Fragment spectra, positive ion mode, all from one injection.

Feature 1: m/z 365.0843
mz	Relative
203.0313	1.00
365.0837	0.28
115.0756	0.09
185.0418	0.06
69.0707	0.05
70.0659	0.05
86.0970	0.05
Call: Likely formula C15H18O9 ([M+Na]+, ion C15H18NaO9+). Likely class: Organooxygen compounds. CE 27.5.
Peaks:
  69.0707 C5H9+
  115.0756 C6H11O2+
  185.0418 C6H10NaO5+ (C9H8O4 lost)
  203.0313 C9H8NaO4+ (C6H10O5 lost)
  365.0837 C15H18NaO9+ (precursor)

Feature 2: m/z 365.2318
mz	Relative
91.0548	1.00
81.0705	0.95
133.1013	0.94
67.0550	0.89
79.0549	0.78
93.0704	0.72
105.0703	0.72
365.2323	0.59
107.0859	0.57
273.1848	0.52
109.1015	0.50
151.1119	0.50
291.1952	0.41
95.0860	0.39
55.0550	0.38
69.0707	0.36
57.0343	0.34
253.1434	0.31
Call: Ion formula C21H33O5+; adduct and structure open. CE 27.5.
Peaks:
  55.0550 C4H7+
  57.0343 C3H5O+
  67.0550 C5H7+
  69.0707 C5H9+
  79.0549 C6H7+
  81.0705 C6H9+
  91.0548 C7H7+
  93.0704 C7H9+
  95.0860 C7H11+
  105.0703 C8H9+
  107.0859 C8H11+
  109.1015 C8H13+
  133.1013 C10H13+
  151.1119 C10H15O+
  253.1434 C14H21O4+ (C7H12O lost)
  273.1848 C18H25O2+ (C3H8O3 lost)
  291.1952 C18H27O3+ (C3H6O2 lost)
  365.2323 C21H33O5+ (precursor)

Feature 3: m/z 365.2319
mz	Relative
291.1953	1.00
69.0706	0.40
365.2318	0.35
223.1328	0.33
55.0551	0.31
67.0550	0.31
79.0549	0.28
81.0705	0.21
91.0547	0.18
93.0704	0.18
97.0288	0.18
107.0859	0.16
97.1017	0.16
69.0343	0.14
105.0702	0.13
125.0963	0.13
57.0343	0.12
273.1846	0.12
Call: Ion formula C21H33O5+; adduct and structure open. CE 27.5.
Peaks:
  55.0551 C4H7+
  57.0343 C3H5O+
  67.0550 C5H7+
  69.0343 C4H5O+
  69.0706 C5H9+
  79.0549 C6H7+
  81.0705 C6H9+
  91.0547 C7H7+
  93.0704 C7H9+
  97.0288 C5H5O2+
  97.1017 C7H13+
  105.0702 C8H9+
  107.0859 C8H11+
  125.0963 C8H13O+
  223.1328 C13H19O3+ (C8H14O2 lost)
  273.1846 C18H25O2+ (C3H8O3 lost)
  291.1953 C18H27O3+ (C3H6O2 lost)
  365.2318 C21H33O5+ (precursor)

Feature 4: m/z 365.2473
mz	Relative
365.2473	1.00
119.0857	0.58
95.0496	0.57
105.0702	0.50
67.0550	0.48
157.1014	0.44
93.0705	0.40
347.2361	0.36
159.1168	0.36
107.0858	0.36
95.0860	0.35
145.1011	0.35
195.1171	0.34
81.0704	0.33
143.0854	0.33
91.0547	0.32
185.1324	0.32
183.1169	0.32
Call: Ion formula C25H33O2+; adduct and structure open. CE 27.5.
Peaks:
  67.0550 C5H7+
  81.0704 C6H9+
  91.0547 C7H7+
  93.0705 C7H9+
  95.0496 C6H7O+
  95.0860 C7H11+
  105.0702 C8H9+
  107.0858 C8H11+
  119.0857 C9H11+
  143.0854 C11H11+
  145.1011 C11H13+
  157.1014 C12H13+
  159.1168 C12H15+
  183.1169 C14H15+ (C11H18O2 lost)
  185.1324 C14H17+ (C11H16O2 lost)
  195.1171 C15H15+ (C10H18O2 lost)
  365.2473 C25H33O2+ (precursor)

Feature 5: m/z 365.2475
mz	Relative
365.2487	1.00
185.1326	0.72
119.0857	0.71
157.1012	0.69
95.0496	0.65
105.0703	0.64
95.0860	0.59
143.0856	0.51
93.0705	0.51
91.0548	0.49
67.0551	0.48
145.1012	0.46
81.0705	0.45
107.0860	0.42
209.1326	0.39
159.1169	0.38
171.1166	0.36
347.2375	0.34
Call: Ion formula C25H33O2+; adduct and structure open. CE 27.5.
Peaks:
  67.0551 C5H7+
  81.0705 C6H9+
  91.0548 C7H7+
  93.0705 C7H9+
  95.0496 C6H7O+
  95.0860 C7H11+
  105.0703 C8H9+
  107.0860 C8H11+
  119.0857 C9H11+
  143.0856 C11H11+
  145.1012 C11H13+
  157.1012 C12H13+
  159.1169 C12H15+
  171.1166 C13H15+ (C12H18O2 lost)
  185.1326 C14H17+ (C11H16O2 lost)
  209.1326 C16H17+ (C9H16O2 lost)
  347.2375 C25H31O+ (H2O lost)
  365.2487 C25H33O2+ (precursor)

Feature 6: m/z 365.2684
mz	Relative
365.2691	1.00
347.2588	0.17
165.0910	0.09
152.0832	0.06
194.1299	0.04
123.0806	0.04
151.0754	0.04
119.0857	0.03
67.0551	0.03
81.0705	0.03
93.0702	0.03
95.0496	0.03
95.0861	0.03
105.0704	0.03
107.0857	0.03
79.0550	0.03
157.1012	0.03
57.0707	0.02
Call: Ion formula C22H37O4+; adduct and structure open. CE 27.5.
Peaks:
  57.0707 C4H9+
  67.0551 C5H7+
  79.0550 C6H7+
  81.0705 C6H9+
  93.0702 C7H9+
  95.0496 C6H7O+
  95.0861 C7H11+
  105.0704 C8H9+
  107.0857 C8H11+
  119.0857 C9H11+
  123.0806 C8H11O+
  151.0754 C9H11O2+
  152.0832 C9H12O2+•
  157.1012 C12H13+
  165.0910 C10H13O2+
  194.1299 C12H18O2+•
  347.2588 C22H35O3+ (H2O lost)
  365.2691 C22H37O4+ (precursor)

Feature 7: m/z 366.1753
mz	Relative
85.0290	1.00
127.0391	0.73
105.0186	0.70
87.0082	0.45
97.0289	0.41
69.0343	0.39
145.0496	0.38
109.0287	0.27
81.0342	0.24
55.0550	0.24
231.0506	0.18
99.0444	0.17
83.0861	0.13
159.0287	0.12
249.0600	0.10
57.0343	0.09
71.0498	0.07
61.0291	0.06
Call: Likely formula C15H24O9 ([M+NH4]+, ion C15H28NO9+). CE 27.5.
Peaks:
  55.0550 C4H7+
  57.0343 C3H5O+
  61.0291 C2H5O2+
  69.0343 C4H5O+
  71.0498 C4H7O+
  81.0342 C5H5O+
  83.0861 C6H11+
  85.0290 C4H5O2+
  87.0082 C3H3O3+
  97.0289 C5H5O2+
  99.0444 C5H7O2+
  105.0186 C3H5O4+
  109.0287 C6H5O2+
  127.0391 C6H7O3+
  145.0496 C6H9O4+
  159.0287 C6H7O5+
  249.0600 C9H13O8+ (C6H15NO lost)
Chance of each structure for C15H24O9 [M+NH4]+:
  CCC=CCCOC1OC(COC(=O)CC(=O)O)C(O)C(O)C1O 0.43
  something else 0.57

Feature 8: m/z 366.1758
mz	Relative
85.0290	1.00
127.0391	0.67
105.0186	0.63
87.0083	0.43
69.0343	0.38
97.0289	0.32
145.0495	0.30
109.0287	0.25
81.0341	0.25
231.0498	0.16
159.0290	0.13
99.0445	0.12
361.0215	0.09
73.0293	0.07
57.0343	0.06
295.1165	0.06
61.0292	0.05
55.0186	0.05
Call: Likely formula C15H24O9 ([M+NH4]+, ion C15H28NO9+). CE 27.5.
Peaks:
  55.0186 C3H3O+
  57.0343 C3H5O+
  61.0292 C2H5O2+
  69.0343 C4H5O+
  73.0293 C3H5O2+
  81.0341 C5H5O+
  85.0290 C4H5O2+
  87.0083 C3H3O3+
  97.0289 C5H5O2+
  99.0445 C5H7O2+
  105.0186 C3H5O4+
  109.0287 C6H5O2+
  127.0391 C6H7O3+
  145.0495 C6H9O4+
  159.0290 C6H7O5+
Chance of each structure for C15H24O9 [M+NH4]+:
  CCC=CCCOC1OC(COC(=O)CC(=O)O)C(O)C(O)C1O 0.43
  something else 0.57

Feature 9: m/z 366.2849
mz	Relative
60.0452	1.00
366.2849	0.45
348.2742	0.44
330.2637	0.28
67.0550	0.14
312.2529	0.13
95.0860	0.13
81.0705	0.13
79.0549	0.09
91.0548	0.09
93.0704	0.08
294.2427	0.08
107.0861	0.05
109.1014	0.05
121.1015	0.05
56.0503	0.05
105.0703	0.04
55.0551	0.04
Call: Likely formula C18H39NO6 ([M+H]+, ion C18H40NO6+). CE 27.5.
Peaks:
  55.0551 C4H7+
  56.0503 C3H6N+
  60.0452 C2H6NO+
  67.0550 C5H7+
  79.0549 C6H7+
  81.0705 C6H9+
  91.0548 C7H7+
  93.0704 C7H9+
  95.0860 C7H11+
  105.0703 C8H9+
  107.0861 C8H11+
  109.1014 C8H13+
  121.1015 C9H13+
  294.2427 C18H32NO2+ (H8O4 lost)
  312.2529 C18H34NO3+ (3 H2O lost)
  330.2637 C18H36NO4+ (2 H2O lost)
  348.2742 C18H38NO5+ (H2O lost)
  366.2849 C18H40NO6+ (precursor)

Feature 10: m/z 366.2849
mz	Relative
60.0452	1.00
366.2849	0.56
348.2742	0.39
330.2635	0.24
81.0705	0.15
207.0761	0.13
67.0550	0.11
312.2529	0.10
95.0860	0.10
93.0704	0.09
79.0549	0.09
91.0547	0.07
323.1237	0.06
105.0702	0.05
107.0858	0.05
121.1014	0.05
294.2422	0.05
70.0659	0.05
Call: Likely formula C18H39NO6 ([M+H]+, ion C18H40NO6+). CE 27.5.
Peaks:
  60.0452 C2H6NO+
  67.0550 C5H7+
  70.0659 C4H8N+
  79.0549 C6H7+
  81.0705 C6H9+
  91.0547 C7H7+
  93.0704 C7H9+
  95.0860 C7H11+
  105.0702 C8H9+
  107.0858 C8H11+
  121.1014 C9H13+
  294.2422 C18H32NO2+ (H8O4 lost)
  312.2529 C18H34NO3+ (3 H2O lost)
  330.2635 C18H36NO4+ (2 H2O lost)
  348.2742 C18H38NO5+ (H2O lost)
  366.2849 C18H40NO6+ (precursor)

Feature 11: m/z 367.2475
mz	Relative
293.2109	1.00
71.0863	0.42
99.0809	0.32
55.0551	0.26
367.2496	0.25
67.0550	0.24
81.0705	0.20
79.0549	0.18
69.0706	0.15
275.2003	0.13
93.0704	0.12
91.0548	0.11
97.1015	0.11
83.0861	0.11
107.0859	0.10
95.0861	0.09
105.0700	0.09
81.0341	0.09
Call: Ion formula C21H35O5+; adduct and structure open. CE 27.5.
Peaks:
  55.0551 C4H7+
  67.0550 C5H7+
  69.0706 C5H9+
  71.0863 C5H11+
  79.0549 C6H7+
  81.0341 C5H5O+
  81.0705 C6H9+
  83.0861 C6H11+
  91.0548 C7H7+
  93.0704 C7H9+
  95.0861 C7H11+
  97.1015 C7H13+
  99.0809 C6H11O+
  105.0700 C8H9+
  107.0859 C8H11+
  275.2003 C18H27O2+ (C3H8O3 lost)
  293.2109 C18H29O3+ (C3H6O2 lost)
  367.2496 C21H35O5+ (precursor)

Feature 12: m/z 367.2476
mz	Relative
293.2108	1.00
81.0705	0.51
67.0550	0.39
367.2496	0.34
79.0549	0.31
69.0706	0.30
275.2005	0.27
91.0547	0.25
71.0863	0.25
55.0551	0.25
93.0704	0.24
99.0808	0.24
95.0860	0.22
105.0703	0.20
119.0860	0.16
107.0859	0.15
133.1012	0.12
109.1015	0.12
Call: Ion formula C21H35O5+; adduct and structure open. CE 27.5.
Peaks:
  55.0551 C4H7+
  67.0550 C5H7+
  69.0706 C5H9+
  71.0863 C5H11+
  79.0549 C6H7+
  81.0705 C6H9+
  91.0547 C7H7+
  93.0704 C7H9+
  95.0860 C7H11+
  99.0808 C6H11O+
  105.0703 C8H9+
  107.0859 C8H11+
  109.1015 C8H13+
  119.0860 C9H11+
  133.1012 C10H13+
  275.2005 C18H27O2+ (C3H8O3 lost)
  293.2108 C18H29O3+ (C3H6O2 lost)
  367.2496 C21H35O5+ (precursor)

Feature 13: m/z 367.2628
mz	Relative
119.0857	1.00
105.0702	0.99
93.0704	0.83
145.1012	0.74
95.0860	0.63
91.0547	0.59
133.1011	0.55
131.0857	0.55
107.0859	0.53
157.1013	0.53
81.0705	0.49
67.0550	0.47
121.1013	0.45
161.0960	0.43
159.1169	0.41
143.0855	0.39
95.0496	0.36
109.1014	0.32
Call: Ion formula C25H35O2+; adduct and structure open. Likely class: Prenol lipids. CE 27.5.
Peaks:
  67.0550 C5H7+
  81.0705 C6H9+
  91.0547 C7H7+
  93.0704 C7H9+
  95.0496 C6H7O+
  95.0860 C7H11+
  105.0702 C8H9+
  107.0859 C8H11+
  109.1014 C8H13+
  119.0857 C9H11+
  121.1013 C9H13+
  131.0857 C10H11+
  133.1011 C10H13+
  143.0855 C11H11+
  145.1012 C11H13+
  157.1013 C12H13+
  159.1169 C12H15+
  161.0960 C11H13O+
Chance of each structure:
  CC(C=O)=CC=CC=C(C)C=CC=C(C)C=CC1C(C)=CC(O)CC1(C)C as [M+H]+ 0.19
  CC(C=O)=CC=CC=C(C)C=CC=C(C)C=CC1(O)C(C)(C)CCCC1(C)O as [M+H-H2O]+ 0.08
  something else 0.73

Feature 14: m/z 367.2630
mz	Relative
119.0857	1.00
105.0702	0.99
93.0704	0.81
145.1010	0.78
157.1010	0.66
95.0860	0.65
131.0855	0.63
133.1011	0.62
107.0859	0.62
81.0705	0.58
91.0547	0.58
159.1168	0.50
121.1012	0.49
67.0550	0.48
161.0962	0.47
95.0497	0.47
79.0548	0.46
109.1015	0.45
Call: Ion formula C25H35O2+; adduct and structure open. Likely class: Prenol lipids. CE 27.5.
Peaks:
  67.0550 C5H7+
  79.0548 C6H7+
  81.0705 C6H9+
  91.0547 C7H7+
  93.0704 C7H9+
  95.0497 C6H7O+
  95.0860 C7H11+
  105.0702 C8H9+
  107.0859 C8H11+
  109.1015 C8H13+
  119.0857 C9H11+
  121.1012 C9H13+
  131.0855 C10H11+
  133.1011 C10H13+
  145.1010 C11H13+
  157.1010 C12H13+
  159.1168 C12H15+
  161.0962 C11H13O+
Chance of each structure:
  CC(C=O)=CC=CC=C(C)C=CC=C(C)C=CC1C(C)=CC(O)CC1(C)C as [M+H]+ 0.19
  CC(C=O)=CC=CC=C(C)C=CC=C(C)C=CC1(O)C(C)(C)CCCC1(C)O as [M+H-H2O]+ 0.08
  something else 0.73

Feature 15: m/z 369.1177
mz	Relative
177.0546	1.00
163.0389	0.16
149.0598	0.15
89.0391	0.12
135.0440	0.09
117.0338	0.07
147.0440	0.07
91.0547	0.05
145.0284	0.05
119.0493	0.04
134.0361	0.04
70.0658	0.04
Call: Formula C17H20O9, ion [M+H]+. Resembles Methyl chlorogenate (C1(OC(=O)C=Cc2ccc(O)c(O)c2)CC(O)(C(=O)OC)CC(O)C1O) but not peak for peak; possibly an isomer. Alternative with the same formula: 1,3,5-trihydroxy-4-[(E)-3-(3-hydroxy-4-methoxyphenyl)prop-2-enoyl]oxycyclohexane-1-carboxylic acid (COc1ccc(C=CC(=O)OC2C(O)CC(O)(C(=O)O)CC2O)cc1O). (Organic oxygen compounds / Organooxygen compounds). CE 27.5.
Peaks:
  89.0391 C7H5+
  91.0547 C7H7+
  117.0338 C8H5O+
  135.0440 C8H7O2+
  145.0284 C9H5O2+
  149.0598 C9H9O2+
  163.0389 C9H7O3+
  177.0546 C10H9O3+ (C7H12O6 lost)

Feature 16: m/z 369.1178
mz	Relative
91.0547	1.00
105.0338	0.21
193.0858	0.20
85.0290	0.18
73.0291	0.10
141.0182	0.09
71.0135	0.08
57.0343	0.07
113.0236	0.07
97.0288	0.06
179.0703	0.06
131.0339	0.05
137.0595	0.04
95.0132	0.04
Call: Ion formula C17H21O9+; adduct and structure open. CE 27.5.
Peaks:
  57.0343 C3H5O+
  71.0135 C3H3O2+
  73.0291 C3H5O2+
  85.0290 C4H5O2+
  91.0547 C7H7+
  95.0132 C5H3O2+
  97.0288 C5H5O2+
  105.0338 C7H5O+
  113.0236 C5H5O3+
  131.0339 C5H7O4+
  137.0595 C8H9O2+
  141.0182 C6H5O4+
  179.0703 C10H11O3+ (C7H10O6 lost)
  193.0858 C11H13O3+ (C6H8O6 lost)

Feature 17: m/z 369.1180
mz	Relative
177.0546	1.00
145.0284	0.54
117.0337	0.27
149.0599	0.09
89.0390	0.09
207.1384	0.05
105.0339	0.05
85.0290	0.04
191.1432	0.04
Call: Formula C17H20O9, ion [M+H]+. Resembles 4-Feruloylquinic acid (COc1cc(C=CC(=O)OC2C(O)CC(O)(C(=O)O)CC2O)ccc1O) but not peak for peak; possibly an isomer. Ambiguous: 3-O-Feruloylquinic acid (COc1cc(C=CC(=O)OC2CC(O)(C(=O)O)CC(O)C2O)ccc1O) fits too. Belongs to Organic oxygen compounds > Organooxygen compounds. CE 27.5.
Peaks:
  89.0390 C7H5+
  117.0337 C8H5O+
  145.0284 C9H5O2+
  149.0599 C9H9O2+
  177.0546 C10H9O3+ (C7H12O6 lost)

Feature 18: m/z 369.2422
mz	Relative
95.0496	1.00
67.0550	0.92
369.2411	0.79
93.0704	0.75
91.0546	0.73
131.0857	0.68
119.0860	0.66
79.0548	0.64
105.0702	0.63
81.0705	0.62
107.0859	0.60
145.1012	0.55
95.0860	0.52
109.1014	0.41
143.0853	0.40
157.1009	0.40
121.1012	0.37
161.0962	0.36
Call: Ion formula C24H33O3+; adduct and structure open. CE 27.5.
Peaks:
  67.0550 C5H7+
  79.0548 C6H7+
  81.0705 C6H9+
  91.0546 C7H7+
  93.0704 C7H9+
  95.0496 C6H7O+
  95.0860 C7H11+
  105.0702 C8H9+
  107.0859 C8H11+
  109.1014 C8H13+
  119.0860 C9H11+
  121.1012 C9H13+
  131.0857 C10H11+
  143.0853 C11H11+
  145.1012 C11H13+
  157.1009 C12H13+
  161.0962 C11H13O+
  369.2411 C24H33O3+ (precursor)

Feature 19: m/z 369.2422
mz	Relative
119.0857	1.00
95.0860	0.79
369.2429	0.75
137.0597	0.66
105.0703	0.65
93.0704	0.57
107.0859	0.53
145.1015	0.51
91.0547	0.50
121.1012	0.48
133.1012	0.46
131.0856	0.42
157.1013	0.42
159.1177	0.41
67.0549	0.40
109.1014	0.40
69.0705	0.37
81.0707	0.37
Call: Ion formula C24H33O3+; adduct and structure open. CE 27.5.
Peaks:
  67.0549 C5H7+
  69.0705 C5H9+
  81.0707 C6H9+
  91.0547 C7H7+
  93.0704 C7H9+
  95.0860 C7H11+
  105.0703 C8H9+
  107.0859 C8H11+
  109.1014 C8H13+
  119.0857 C9H11+
  121.1012 C9H13+
  131.0856 C10H11+
  133.1012 C10H13+
  137.0597 C8H9O2+
  145.1015 C11H13+
  157.1013 C12H13+
  159.1177 C12H15+
  369.2429 C24H33O3+ (precursor)

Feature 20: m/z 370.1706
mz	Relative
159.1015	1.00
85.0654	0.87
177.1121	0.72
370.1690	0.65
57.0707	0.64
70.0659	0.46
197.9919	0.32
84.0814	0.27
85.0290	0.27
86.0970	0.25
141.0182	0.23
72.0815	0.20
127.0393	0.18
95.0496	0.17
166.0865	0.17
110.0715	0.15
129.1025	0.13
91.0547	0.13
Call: Ion formula C14H28NO10+; adduct and structure open. CE 27.5.
Peaks:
  57.0707 C4H9+
  85.0290 C4H5O2+
  85.0654 C5H9O+
  91.0547 C7H7+
  95.0496 C6H7O+
  127.0393 C6H7O3+
  141.0182 C6H5O4+
  159.1015 C8H15O3+
  166.0865 C9H12NO2+
  177.1121 C8H17O4+ (C6H11NO6 lost)
  370.1690 C14H28NO10+ (precursor)

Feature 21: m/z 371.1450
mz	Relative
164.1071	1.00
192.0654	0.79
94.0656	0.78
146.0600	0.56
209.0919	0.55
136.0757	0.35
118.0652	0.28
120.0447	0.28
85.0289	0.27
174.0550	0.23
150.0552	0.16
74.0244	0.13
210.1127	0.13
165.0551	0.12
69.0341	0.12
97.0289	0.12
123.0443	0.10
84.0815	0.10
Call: Likely formula C16H22N2O8 ([M+H]+, ion C16H23N2O8+). Likely class: Organooxygen compounds. CE 27.5.
Peaks:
  69.0341 C4H5O+
  74.0244 C2H4NO2+
  84.0815 C5H10N+
  85.0289 C4H5O2+
  94.0656 C6H8N+
  97.0289 C5H5O2+
  118.0652 C8H8N+
  120.0447 C7H6NO+
  123.0443 C7H7O2+
  136.0757 C8H10NO+
  146.0600 C9H8NO+
  150.0552 C8H8NO2+
  164.1071 C10H14NO+
  165.0551 C9H9O3+
  174.0550 C10H8NO2+ (C6H15NO6 lost)
  192.0654 C10H10NO3+ (C6H13NO5 lost)
  209.0919 C10H13N2O3+ (C6H10O5 lost)
  210.1127 C11H16NO3+ (C5H7NO5 lost)
Chance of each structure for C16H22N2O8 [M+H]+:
  NC(CC(=O)c1ccccc1NC1OC(CO)C(O)C(O)C1O)C(=O)O 0.45
  something else 0.55

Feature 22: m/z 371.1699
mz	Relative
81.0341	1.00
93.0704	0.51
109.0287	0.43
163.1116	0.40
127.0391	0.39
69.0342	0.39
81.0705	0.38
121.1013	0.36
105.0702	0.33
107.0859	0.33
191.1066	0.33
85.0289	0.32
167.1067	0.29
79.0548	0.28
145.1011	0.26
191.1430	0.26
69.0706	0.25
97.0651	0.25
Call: Ion formula C18H27O8+; adduct and structure open. CE 27.5.
Peaks:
  69.0342 C4H5O+
  69.0706 C5H9+
  79.0548 C6H7+
  81.0341 C5H5O+
  81.0705 C6H9+
  85.0289 C4H5O2+
  93.0704 C7H9+
  97.0651 C6H9O+
  105.0702 C8H9+
  107.0859 C8H11+
  109.0287 C6H5O2+
  121.1013 C9H13+
  127.0391 C6H7O3+
  145.1011 C11H13+
  163.1116 C11H15O+
  167.1067 C10H15O2+
  191.1066 C12H15O2+ (C6H12O6 lost)
  191.1430 C13H19O+ (C5H8O7 lost)

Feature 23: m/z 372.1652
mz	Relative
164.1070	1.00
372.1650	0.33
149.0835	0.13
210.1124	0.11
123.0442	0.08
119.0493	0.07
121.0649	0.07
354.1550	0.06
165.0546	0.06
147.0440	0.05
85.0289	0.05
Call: Ion formula C17H26NO8+; adduct and structure open. Likely class: Carboxylic acids and derivatives. CE 27.5.
Peaks:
  85.0289 C4H5O2+
  119.0493 C8H7O+
  121.0649 C8H9O+
  123.0442 C7H7O2+
  147.0440 C9H7O2+
  149.0835 C9H11NO+•
  164.1070 C10H14NO+
  165.0546 C9H9O3+
  210.1124 C11H16NO3+ (C6H10O5 lost)
  354.1550 C17H24NO7+ (H2O lost)
  372.1650 C17H26NO8+ (precursor)

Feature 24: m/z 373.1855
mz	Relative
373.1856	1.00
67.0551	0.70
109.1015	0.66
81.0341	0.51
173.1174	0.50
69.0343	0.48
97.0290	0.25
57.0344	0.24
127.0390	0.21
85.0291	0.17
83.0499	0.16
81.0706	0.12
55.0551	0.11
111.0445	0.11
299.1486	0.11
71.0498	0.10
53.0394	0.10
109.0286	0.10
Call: Ion formula C18H29O8+; adduct and structure open. CE 27.5.
Peaks:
  53.0394 C4H5+
  55.0551 C4H7+
  57.0344 C3H5O+
  67.0551 C5H7+
  69.0343 C4H5O+
  71.0498 C4H7O+
  81.0341 C5H5O+
  81.0706 C6H9+
  83.0499 C5H7O+
  85.0291 C4H5O2+
  97.0290 C5H5O2+
  109.0286 C6H5O2+
  109.1015 C8H13+
  111.0445 C6H7O2+
  127.0390 C6H7O3+
  173.1174 C9H17O3+
  299.1486 C15H23O6+ (C3H6O2 lost)
  373.1856 C18H29O8+ (precursor)

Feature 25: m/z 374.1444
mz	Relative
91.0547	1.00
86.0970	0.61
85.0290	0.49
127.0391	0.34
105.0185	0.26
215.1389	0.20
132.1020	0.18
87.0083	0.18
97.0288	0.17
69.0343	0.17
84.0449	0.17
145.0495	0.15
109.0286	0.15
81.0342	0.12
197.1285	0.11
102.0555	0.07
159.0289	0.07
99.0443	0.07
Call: Ion formula C16H24NO9+; adduct and structure open. Likely class: Organooxygen compounds. CE 27.5.
Peaks:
  69.0343 C4H5O+
  81.0342 C5H5O+
  85.0290 C4H5O2+
  87.0083 C3H3O3+
  91.0547 C7H7+
  97.0288 C5H5O2+
  99.0443 C5H7O2+
  105.0185 C3H5O4+
  109.0286 C6H5O2+
  127.0391 C6H7O3+
  145.0495 C6H9O4+
  159.0289 C6H7O5+

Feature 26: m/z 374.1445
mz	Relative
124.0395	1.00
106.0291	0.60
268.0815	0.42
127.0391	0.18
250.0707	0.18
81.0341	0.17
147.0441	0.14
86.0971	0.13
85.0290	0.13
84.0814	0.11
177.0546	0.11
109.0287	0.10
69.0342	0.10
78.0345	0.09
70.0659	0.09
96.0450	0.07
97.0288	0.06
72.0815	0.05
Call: Likely formula C16H23NO9 ([M+H]+, ion C16H24NO9+). CE 27.5.
Peaks:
  69.0342 C4H5O+
  70.0659 C4H8N+
  72.0815 C4H10N+
  78.0345 C5H4N+
  81.0341 C5H5O+
  84.0814 C5H10N+
  85.0290 C4H5O2+
  86.0971 C5H12N+
  96.0450 C5H6NO+
  97.0288 C5H5O2+
  106.0291 C6H4NO+
  109.0287 C6H5O2+
  124.0395 C6H6NO2+
  127.0391 C6H7O3+
  147.0441 C9H7O2+
  177.0546 C10H9O3+ (C6H15NO6 lost)
  268.0815 C12H14NO6+ (C4H10O3 lost)

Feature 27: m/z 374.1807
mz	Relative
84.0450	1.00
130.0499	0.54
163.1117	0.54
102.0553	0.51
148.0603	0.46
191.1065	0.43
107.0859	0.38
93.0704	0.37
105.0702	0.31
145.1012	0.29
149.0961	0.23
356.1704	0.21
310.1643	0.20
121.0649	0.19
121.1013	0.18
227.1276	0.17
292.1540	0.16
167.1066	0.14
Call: Ion formula C17H28NO8+; adduct and structure open. Likely class: Carboxylic acids and derivatives. CE 27.5.
Peaks:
  84.0450 C4H6NO+
  93.0704 C7H9+
  102.0553 C4H8NO2+
  105.0702 C8H9+
  107.0859 C8H11+
  121.0649 C8H9O+
  121.1013 C9H13+
  130.0499 C5H8NO3+
  145.1012 C11H13+
  148.0603 C5H10NO4+
  149.0961 C10H13O+
  163.1117 C11H15O+
  167.1066 C10H15O2+
  191.1065 C12H15O2+ (C5H13NO6 lost)
  227.1276 C12H19O4+ (C5H9NO4 lost)
  292.1540 C16H22NO4+ (CH6O4 lost)
  310.1643 C16H24NO5+ (CH2O2 + H2O lost)
  356.1704 C17H26NO7+ (H2O lost)

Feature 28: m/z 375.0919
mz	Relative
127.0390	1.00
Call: Ion formula C15H19O11+; adduct and structure open. CE 27.5.
Peaks:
  127.0390 C6H7O3+

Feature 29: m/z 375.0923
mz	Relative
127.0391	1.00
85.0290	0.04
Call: Likely formula C15H18O11 ([M+H]+, ion C15H19O11+). CE 27.5.
Peaks:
  85.0290 C4H5O2+
  127.0391 C6H7O3+
Chance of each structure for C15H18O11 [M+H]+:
  Cc1occc(=O)c1OC1OC(COC(=O)CC(=O)O)C(O)C(O)C1O (in silico) 0.20
  something else 0.80

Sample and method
Species named by the depositors: Vachellia farnesiana
Mass spectrometer: Q Exactive
Data set: Reference metabolome of Vachellia farnesiana, several tissues, redundant spectra removed
